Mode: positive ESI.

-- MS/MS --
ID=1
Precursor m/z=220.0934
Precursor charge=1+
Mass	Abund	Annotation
63.023	1
77.038	2
86.097	1
107.049	71	C7H7O+ (C5H7NO2 lost)
114.054	57	C5H8NO2+ (C7H6O lost)
126.054	1
127.074	1
132.042	1
136.075	1
149.098	1
169.040	2
175.072	1
176.139	1
192.101	4	C11H14NO2+ (CO lost)
200.064	2
202.045	1
220.097	100	precursor
-> Ion formula C12H14NO3+; adduct and structure open. (p = 0.91). Eluted at 2.6 min.

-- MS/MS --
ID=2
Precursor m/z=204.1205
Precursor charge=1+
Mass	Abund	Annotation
60.081	25	C3H10N+ (C6H8O4 lost)
85.028	82	C4H5O2+ (C5H13NO2 lost)
86.096	1
87.099	2
138.052	1
144.102	2
145.049	17	C6H9O4+ (C3H9N lost)
158.130	1
186.077	1
204.123	100	precursor
-> Ion formula C9H18NO4+; adduct and structure open. (p = 0.92). Eluted at 1.2 min.

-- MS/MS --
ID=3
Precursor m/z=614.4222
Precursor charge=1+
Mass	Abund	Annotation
60.044	100	C2H6NO+
101.070	8	C4H9N2O+
102.091	76	C5H12NO+
187.225	16
513.347	11
-> Best formula C38H52FN5O as [M+H]+; not identified further. Eluted at 10.0 min.

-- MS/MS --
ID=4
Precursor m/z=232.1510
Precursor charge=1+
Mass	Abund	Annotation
43.054	1
60.081	7	C3H10N+ (C8H12O4 lost)
71.048	2
72.080	9	C4H10N+ (C7H12O4 lost)
73.083	4
85.029	46	C4H5O2+ (C7H17NO2 lost)
86.097	6	C5H12N+ (C6H10O4 lost)
87.100	4
96.045	2
127.019	1
133.105	1
138.053	2
144.101	2	C7H14NO2+ (C4H8O2 lost)
173.080	23	C8H13O4+ (C3H9N lost)
185.160	1
186.108	2
188.102	2
232.155	100	precursor
-> Ion formula C11H22NO4+; adduct and structure open. (p = 0.92). Eluted at 1.8 min.

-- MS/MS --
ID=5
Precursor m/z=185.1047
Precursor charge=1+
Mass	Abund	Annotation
42.033	25	C2H4N+ (C10H9N lost)
68.049	7	C4H6N+ (C8H7N lost)
77.038	7	C6H5+ (C6H8N2 lost)
115.054	7	C9H7+ (C3H6N2 lost)
117.070	13	C9H9+ (C3H4N2 lost)
127.054	16	C10H7+ (C2H6N2 lost)
132.080	8	C9H10N+ (C3H3N lost)
141.070	13	C11H9+ (CH4N2 lost)
143.073	7
144.080	100	C10H10N+ (C2H3N lost)
156.070	8
158.097	14	C11H12N+ (HCN lost)
167.072	23	C12H9N+•
168.080	97	C12H10N+ (NH3 lost)
169.075	17	C11H9N2+ (CH4 lost)
170.084	16
183.092	18
185.108	62	precursor
-> Ion formula C12H13N2+; adduct and structure open. (p = 0.92). Eluted at 4.6 min.

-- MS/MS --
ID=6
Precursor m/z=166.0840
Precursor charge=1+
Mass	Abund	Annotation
42.033	2
51.023	6	C4H3+ (C5H9NO2 lost)
65.039	2
77.039	100	C6H5+ (C3H7NO2 lost)
79.054	9	C6H7+ (C3H5NO2 lost)
91.054	20	C7H7+ (C2H5NO2 lost)
93.070	3
102.046	2
103.054	54	C8H7+ (CH5NO2 lost)
118.065	2
120.081	5	C8H10N+ (CH2O2 lost)
-> Ion formula C9H12NO2+; adduct and structure open. (p = 0.92). Eluted at 1.5 min.

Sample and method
Organism: Penicillium atrosanguineum
Mass spectrometer: 6545 Q-TOF LC/MS
Study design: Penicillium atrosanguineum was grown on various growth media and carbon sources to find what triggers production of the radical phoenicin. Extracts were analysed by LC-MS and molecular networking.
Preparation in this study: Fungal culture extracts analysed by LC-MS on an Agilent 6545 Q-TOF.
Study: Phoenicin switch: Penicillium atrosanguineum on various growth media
